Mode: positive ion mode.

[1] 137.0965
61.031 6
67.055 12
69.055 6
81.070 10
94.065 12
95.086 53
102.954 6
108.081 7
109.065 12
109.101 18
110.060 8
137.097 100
Ion formula C9H13O+; adduct and structure open. Observed at 3.2 min.
Possible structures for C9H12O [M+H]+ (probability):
- 4-Ethyl-2-methylphenol, CCc1ccc(O)c(C)c1, p=0.05
- 2-Ethyl-6-methylphenol, CCc1cccc(C)c1O, p=0.04
- Cc1ccc(C(C)O)cc1, p=0.04
- 2-Ethyl-4-methylphenol, CCc1cc(C)ccc1O, p=0.03
- not listed, p=0.84
Peak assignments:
- 67.055 C5H7+
- 81.070 C6H9+
- 95.086 C7H11+
- 109.065 C7H9O+
- 109.101 C8H13+
- 137.097 C9H13O+ (precursor)

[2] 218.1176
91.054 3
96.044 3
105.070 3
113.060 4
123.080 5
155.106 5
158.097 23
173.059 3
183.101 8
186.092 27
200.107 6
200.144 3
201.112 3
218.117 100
Ion formula C13H16NO2+; adduct and structure open. Observed at 3.4 min.
Peak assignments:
- 91.054 C7H7+
- 96.044 C5H6NO+
- 105.070 C8H9+
- 113.060 C6H9O2+
- 123.080 C8H11O+
- 158.097 C11H12N+
- 186.092 C12H12NO+
- 200.107 C13H14NO+
- 218.117 C13H16NO2+ (precursor)

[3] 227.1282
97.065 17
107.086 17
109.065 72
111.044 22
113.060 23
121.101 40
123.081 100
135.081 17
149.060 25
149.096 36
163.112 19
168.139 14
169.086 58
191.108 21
Level 4: C12H19O4+. Observed at 3.3 min.
Peak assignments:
- 97.065 C6H9O+
- 107.086 C8H11+
- 109.065 C7H9O+
- 111.044 C6H7O2+
- 113.060 C6H9O2+
- 121.101 C9H13+
- 123.081 C8H11O+
- 135.081 C9H11O+
- 149.060 C9H9O2+
- 149.096 C10H13O+
- 163.112 C11H15O+
- 169.086 C9H13O3+
- 191.108 C12H15O2+

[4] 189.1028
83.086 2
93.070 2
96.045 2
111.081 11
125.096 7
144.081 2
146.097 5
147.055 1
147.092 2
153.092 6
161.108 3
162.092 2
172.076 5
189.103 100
Ion formula C11H13N2O+; adduct and structure open. Observed at 3.3 min.
Peak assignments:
- 93.070 C7H9+
- 96.045 C5H6NO+
- 111.081 C7H11O+
- 144.081 C10H10N+
- 146.097 C10H12N+
- 147.055 C8H7N2O+
- 147.092 C9H11N2+
- 161.108 C10H13N2+
- 162.092 C10H12NO+
- 172.076 C11H10NO+
- 189.103 C11H13N2O+ (precursor)

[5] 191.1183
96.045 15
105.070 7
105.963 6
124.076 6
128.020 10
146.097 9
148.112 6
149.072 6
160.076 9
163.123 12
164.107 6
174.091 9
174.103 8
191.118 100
Ion formula C11H15N2O+; adduct and structure open. Observed at 3.3 min.
Peak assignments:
- 96.045 C5H6NO+
- 105.070 C8H9+
- 124.076 C7H10NO+
- 146.097 C10H12N+
- 148.112 C10H14N+
- 149.072 C8H9N2O+
- 160.076 C10H10NO+
- 163.123 C10H15N2+
- 164.107 C10H14NO+
- 174.091 C11H12NO+
- 191.118 C11H15N2O+ (precursor)

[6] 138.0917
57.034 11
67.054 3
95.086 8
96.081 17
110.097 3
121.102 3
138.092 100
C8H12NO+; most likely C8H11NO as [M+H]+. No structure assigned. Observed at 3.4 min.
Possible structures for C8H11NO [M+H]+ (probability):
- 2-Acetyl-1-ethylpyrrole, CCn1cccc1C(C)=O, p=0.19
- 3-[(Z)-2-(methylideneamino)ethenyl]pent-3-en-2-one, C=NC=CC(=CC)C(C)=O, p=0.04
- 4,5-dimethyl-1,3-dihydroazepin-2-one, CC1=C(C)CC(=O)NC=C1, p=0.03
- not listed, p=0.74
Peak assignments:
- 57.034 C3H5O+
- 67.054 C5H7+
- 95.086 C7H11+
- 96.081 C6H10N+
- 110.097 C7H12N+
- 138.092 C8H12NO+ (precursor)

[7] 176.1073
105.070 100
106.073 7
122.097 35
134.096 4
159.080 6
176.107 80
Ion formula C11H14NO+; adduct and structure open. Observed at 3.3 min.
Peak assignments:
- 105.070 C8H9+
- 122.097 C8H12N+
- 159.080 C11H11O+
- 176.107 C11H14NO+ (precursor)

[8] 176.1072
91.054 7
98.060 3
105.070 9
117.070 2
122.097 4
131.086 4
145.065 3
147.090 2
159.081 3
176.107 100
Ion formula C11H14NO+; adduct and structure open. Observed at 3.3 min.
Peak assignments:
- 91.054 C7H7+
- 98.060 C5H8NO+
- 105.070 C8H9+
- 117.070 C9H9+
- 122.097 C8H12N+
- 131.086 C10H11+
- 145.065 C10H9O+
- 159.081 C11H11O+
- 176.107 C11H14NO+ (precursor)

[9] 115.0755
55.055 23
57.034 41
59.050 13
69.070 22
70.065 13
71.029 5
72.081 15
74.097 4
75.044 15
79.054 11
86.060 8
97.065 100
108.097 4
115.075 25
Level 4: C6H11O2+. Observed at 3.3 min.
Peak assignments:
- 55.055 C4H7+
- 57.034 C3H5O+
- 59.050 C3H7O+
- 69.070 C5H9+
- 75.044 C3H7O2+
- 79.054 C6H7+
- 97.065 C6H9O+
- 115.075 C6H11O2+ (precursor)

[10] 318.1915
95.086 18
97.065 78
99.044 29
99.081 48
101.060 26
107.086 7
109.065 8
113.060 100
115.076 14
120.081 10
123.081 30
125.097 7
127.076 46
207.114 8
C15H28NO6+; most likely C15H24O6 as [M+NH4]+. No structure assigned. Observed at 3.4 min.
Peak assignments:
- 95.086 C7H11+
- 97.065 C6H9O+
- 99.044 C5H7O2+
- 99.081 C6H11O+
- 101.060 C5H9O2+
- 107.086 C8H11+
- 109.065 C7H9O+
- 113.060 C6H9O2+
- 115.076 C6H11O2+
- 123.081 C8H11O+
- 125.097 C8H13O+
- 127.076 C7H11O2+

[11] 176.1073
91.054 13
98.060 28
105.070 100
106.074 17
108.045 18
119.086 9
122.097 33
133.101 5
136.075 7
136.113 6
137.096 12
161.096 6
Ion formula C11H14NO+; adduct and structure open. Observed at 3.3 min.
Peak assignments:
- 91.054 C7H7+
- 98.060 C5H8NO+
- 105.070 C8H9+
- 108.045 C6H6NO+
- 119.086 C9H11+
- 122.097 C8H12N+
- 133.101 C10H13+
- 136.075 C8H10NO+
- 137.096 C9H13O+

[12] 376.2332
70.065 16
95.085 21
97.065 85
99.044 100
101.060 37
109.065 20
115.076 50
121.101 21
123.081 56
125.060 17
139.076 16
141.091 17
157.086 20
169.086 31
Ion formula C18H34NO7+; adduct and structure open. Observed at 3.3 min.
Peak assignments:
- 95.085 C7H11+
- 97.065 C6H9O+
- 99.044 C5H7O2+
- 101.060 C5H9O2+
- 109.065 C7H9O+
- 115.076 C6H11O2+
- 121.101 C9H13+
- 123.081 C8H11O+
- 125.060 C7H9O2+
- 139.076 C8H11O2+
- 141.091 C8H13O2+
- 157.086 C8H13O3+
- 169.086 C9H13O3+

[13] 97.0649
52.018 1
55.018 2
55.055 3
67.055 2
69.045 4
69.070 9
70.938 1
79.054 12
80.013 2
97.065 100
Ion formula C6H9O+; adduct and structure open. Observed at 3.3 min.
Peak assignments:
- 55.018 C3H3O+
- 55.055 C4H7+
- 67.055 C5H7+
- 69.070 C5H9+
- 79.054 C6H7+
- 97.065 C6H9O+ (precursor)

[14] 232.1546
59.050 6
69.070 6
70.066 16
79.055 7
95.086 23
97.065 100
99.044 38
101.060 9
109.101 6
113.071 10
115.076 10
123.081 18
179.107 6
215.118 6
C11H22NO4+; most likely C11H18O4 as [M+NH4]+. No structure assigned. Observed at 3.1 min.
Peak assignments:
- 59.050 C3H7O+
- 69.070 C5H9+
- 79.055 C6H7+
- 95.086 C7H11+
- 97.065 C6H9O+
- 99.044 C5H7O2+
- 101.060 C5H9O2+
- 109.101 C8H13+
- 115.076 C6H11O2+
- 123.081 C8H11O+
- 179.107 C11H15O2+

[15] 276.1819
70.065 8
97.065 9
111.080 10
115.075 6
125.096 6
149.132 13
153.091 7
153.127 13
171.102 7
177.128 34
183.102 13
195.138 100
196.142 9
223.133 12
C13H26NO5+; most likely C13H22O5 as [M+NH4]+. No structure assigned. Observed at 3.3 min.
Peak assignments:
- 97.065 C6H9O+
- 111.080 C7H11O+
- 115.075 C6H11O2+
- 125.096 C8H13O+
- 149.132 C11H17+
- 153.127 C10H17O+
- 171.102 C9H15O3+
- 177.128 C12H17O+
- 183.102 C10H15O3+
- 195.138 C12H19O2+
- 223.133 C13H19O3+

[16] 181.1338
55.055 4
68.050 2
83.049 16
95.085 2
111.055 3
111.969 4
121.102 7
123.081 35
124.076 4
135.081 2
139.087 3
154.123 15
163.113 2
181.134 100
Ion formula C10H17N2O+; adduct and structure open. Observed at 3.3 min.
Peak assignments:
- 55.055 C4H7+
- 68.050 C4H6N+
- 83.049 C5H7O+
- 95.085 C7H11+
- 111.055 C5H7N2O+
- 121.102 C9H13+
- 123.081 C8H11O+
- 124.076 C7H10NO+
- 135.081 C9H11O+
- 139.087 C7H11N2O+
- 154.123 C9H16NO+
- 181.134 C10H17N2O+ (precursor)

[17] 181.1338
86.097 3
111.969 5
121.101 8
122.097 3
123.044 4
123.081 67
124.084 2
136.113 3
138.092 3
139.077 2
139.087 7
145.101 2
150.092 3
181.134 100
Ion formula C10H17N2O+; adduct and structure open. Observed at 3.4 min.
Peak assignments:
- 86.097 C5H12N+
- 121.101 C9H13+
- 123.081 C8H11O+
- 136.113 C9H14N+
- 139.087 C7H11N2O+
- 150.092 C9H12NO+
- 181.134 C10H17N2O+ (precursor)

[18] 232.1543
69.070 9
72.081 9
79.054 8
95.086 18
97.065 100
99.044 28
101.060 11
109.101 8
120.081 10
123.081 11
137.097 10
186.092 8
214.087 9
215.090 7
C11H22NO4+; most likely C11H18O4 as [M+NH4]+. No structure assigned. Observed at 3.3 min.
Peak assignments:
- 69.070 C5H9+
- 79.054 C6H7+
- 95.086 C7H11+
- 97.065 C6H9O+
- 99.044 C5H7O2+
- 101.060 C5H9O2+
- 109.101 C8H13+
- 123.081 C8H11O+
- 137.097 C9H13O+

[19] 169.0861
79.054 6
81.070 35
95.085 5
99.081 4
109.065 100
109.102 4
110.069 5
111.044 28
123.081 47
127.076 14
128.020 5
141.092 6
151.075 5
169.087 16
Ion formula C9H13O3+; adduct and structure open. Observed at 3.2 min.
Peak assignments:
- 79.054 C6H7+
- 81.070 C6H9+
- 95.085 C7H11+
- 99.081 C6H11O+
- 109.065 C7H9O+
- 111.044 C6H7O2+
- 123.081 C8H11O+
- 127.076 C7H11O2+
- 141.092 C8H13O2+
- 151.075 C9H11O2+
- 169.087 C9H13O3+ (precursor)

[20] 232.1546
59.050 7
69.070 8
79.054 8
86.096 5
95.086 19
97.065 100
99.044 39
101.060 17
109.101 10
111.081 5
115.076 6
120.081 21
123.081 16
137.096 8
Ion formula C11H22NO4+; adduct and structure open. Observed at 3.2 min.
Peak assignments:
- 59.050 C3H7O+
- 69.070 C5H9+
- 79.054 C6H7+
- 95.086 C7H11+
- 97.065 C6H9O+
- 99.044 C5H7O2+
- 101.060 C5H9O2+
- 109.101 C8H13+
- 111.081 C7H11O+
- 115.076 C6H11O2+
- 123.081 C8H11O+
- 137.096 C9H13O+

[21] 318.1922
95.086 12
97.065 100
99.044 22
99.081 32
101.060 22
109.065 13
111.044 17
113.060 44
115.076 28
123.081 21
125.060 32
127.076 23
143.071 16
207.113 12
C15H28NO6+; most likely C15H24O6 as [M+NH4]+. No structure assigned. Observed at 3.3 min.
Peak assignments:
- 95.086 C7H11+
- 97.065 C6H9O+
- 99.044 C5H7O2+
- 99.081 C6H11O+
- 101.060 C5H9O2+
- 109.065 C7H9O+
- 111.044 C6H7O2+
- 113.060 C6H9O2+
- 115.076 C6H11O2+
- 123.081 C8H11O+
- 125.060 C7H9O2+
- 127.076 C7H11O2+
- 143.071 C7H11O3+

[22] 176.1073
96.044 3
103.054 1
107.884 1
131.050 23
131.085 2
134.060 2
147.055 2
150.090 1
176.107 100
C11H14NO+; most likely C11H13NO as [M+H]+. No structure assigned. Observed at 3.4 min.
Possible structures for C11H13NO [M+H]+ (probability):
- N,N-dimethyl-3-phenylprop-2-enamide, CN(C)C(=O)C=Cc1ccccc1, p=0.31
- not listed, p=0.69
Peak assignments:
- 96.044 C5H6NO+
- 103.054 C8H7+
- 131.050 C9H7O+
- 131.085 C10H11+
- 134.060 C8H8NO+
- 176.107 C11H14NO+ (precursor)

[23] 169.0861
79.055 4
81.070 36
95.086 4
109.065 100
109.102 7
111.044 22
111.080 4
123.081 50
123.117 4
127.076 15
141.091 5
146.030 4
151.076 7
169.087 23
Ion formula C9H13O3+; adduct and structure open. Observed at 3.3 min.
Peak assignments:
- 79.055 C6H7+
- 81.070 C6H9+
- 109.065 C7H9O+
- 111.044 C6H7O2+
- 123.081 C8H11O+
- 127.076 C7H11O2+
- 141.091 C8H13O2+
- 151.076 C9H11O2+
- 169.087 C9H13O3+ (precursor)

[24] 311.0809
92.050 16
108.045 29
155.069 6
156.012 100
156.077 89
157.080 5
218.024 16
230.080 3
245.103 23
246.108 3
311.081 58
[M+H]+ of Sulfadimethoxine (C12H14N4O4S); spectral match. COc1cc(NS(=O)(=O)c2ccc(N)cc2)nc(OC)n1 Ambiguous: Sulfadoxine (COc1ncnc(NS(=O)(=O)c2ccc(N)cc2)c1OC) fits too. Compound class: Benzene and substituted derivatives. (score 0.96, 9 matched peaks). Observed at 3.4 min.
Peak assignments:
- 92.050 C6H6N+
- 108.045 C6H6NO+
- 156.012 C6H6NO2S+
- 156.077 C6H10N3O2+
- 218.024 C6H8N3O4S+
- 245.103 C12H13N4O2+
- 311.081 C12H15N4O4S+ (precursor)

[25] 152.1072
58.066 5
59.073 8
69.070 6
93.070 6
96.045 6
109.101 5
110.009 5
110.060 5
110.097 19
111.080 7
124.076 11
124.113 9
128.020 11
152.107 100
Ion formula C9H14NO+; adduct and structure open. Observed at 3.2 min.
Peak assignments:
- 58.066 C3H8N+
- 69.070 C5H9+
- 93.070 C7H9+
- 96.045 C5H6NO+
- 109.101 C8H13+
- 110.060 C6H8NO+
- 110.097 C7H12N+
- 111.080 C7H11O+
- 124.076 C7H10NO+
- 124.113 C8H14N+
- 152.107 C9H14NO+ (precursor)

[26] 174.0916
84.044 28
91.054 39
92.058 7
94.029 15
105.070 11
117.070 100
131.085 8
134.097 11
Ion formula C11H12NO+; adduct and structure open. Observed at 3.2 min.
Peak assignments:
- 84.044 C4H6NO+
- 91.054 C7H7+
- 94.029 C5H4NO+
- 105.070 C8H9+
- 117.070 C9H9+
- 131.085 C10H11+

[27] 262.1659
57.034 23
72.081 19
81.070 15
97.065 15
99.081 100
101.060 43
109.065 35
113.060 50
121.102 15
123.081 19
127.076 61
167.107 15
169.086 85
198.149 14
C12H24NO5+; most likely C12H20O5 as [M+NH4]+. No structure assigned. Observed at 3.3 min.
Peak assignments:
- 57.034 C3H5O+
- 81.070 C6H9+
- 97.065 C6H9O+
- 99.081 C6H11O+
- 101.060 C5H9O2+
- 109.065 C7H9O+
- 113.060 C6H9O2+
- 121.102 C9H13+
- 123.081 C8H11O+
- 127.076 C7H11O2+
- 167.107 C10H15O2+
- 169.086 C9H13O3+
- 198.149 C11H20NO2+

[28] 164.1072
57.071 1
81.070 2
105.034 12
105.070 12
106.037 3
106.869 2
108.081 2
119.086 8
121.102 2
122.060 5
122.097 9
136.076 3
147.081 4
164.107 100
Ion formula C10H14NO+; adduct and structure open. Observed at 3.2 min.
Peak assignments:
- 57.071 C4H9+
- 81.070 C6H9+
- 105.034 C7H5O+
- 105.070 C8H9+
- 108.081 C7H10N+
- 119.086 C9H11+
- 121.102 C9H13+
- 122.060 C7H8NO+
- 122.097 C8H12N+
- 136.076 C8H10NO+
- 147.081 C10H11O+
- 164.107 C10H14NO+ (precursor)

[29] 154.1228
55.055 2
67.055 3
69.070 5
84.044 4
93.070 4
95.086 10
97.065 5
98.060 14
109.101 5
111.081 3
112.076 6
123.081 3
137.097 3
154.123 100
Ion formula C9H16NO+; adduct and structure open. Observed at 3.3 min.
Peak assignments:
- 55.055 C4H7+
- 67.055 C5H7+
- 69.070 C5H9+
- 84.044 C4H6NO+
- 93.070 C7H9+
- 95.086 C7H11+
- 97.065 C6H9O+
- 98.060 C5H8NO+
- 109.101 C8H13+
- 111.081 C7H11O+
- 112.076 C6H10NO+
- 123.081 C8H11O+
- 137.097 C9H13O+
- 154.123 C9H16NO+ (precursor)

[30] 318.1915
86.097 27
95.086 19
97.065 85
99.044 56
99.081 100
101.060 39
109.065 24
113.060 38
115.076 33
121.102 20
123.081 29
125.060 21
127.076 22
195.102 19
Ion formula C15H28NO6+; adduct and structure open. Observed at 3.5 min.
Peak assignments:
- 95.086 C7H11+
- 97.065 C6H9O+
- 99.044 C5H7O2+
- 99.081 C6H11O+
- 101.060 C5H9O2+
- 109.065 C7H9O+
- 113.060 C6H9O2+
- 115.076 C6H11O2+
- 121.102 C9H13+
- 123.081 C8H11O+
- 125.060 C7H9O2+
- 127.076 C7H11O2+

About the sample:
Organism or sample type: Homo sapiens
MS platform: Q Exactive
Study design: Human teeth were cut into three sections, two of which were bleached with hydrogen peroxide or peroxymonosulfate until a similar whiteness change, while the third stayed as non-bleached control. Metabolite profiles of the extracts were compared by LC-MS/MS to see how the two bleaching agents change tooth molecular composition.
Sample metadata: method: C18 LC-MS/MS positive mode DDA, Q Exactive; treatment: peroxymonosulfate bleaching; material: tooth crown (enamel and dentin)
Project: phase 3 300 human teeth samples
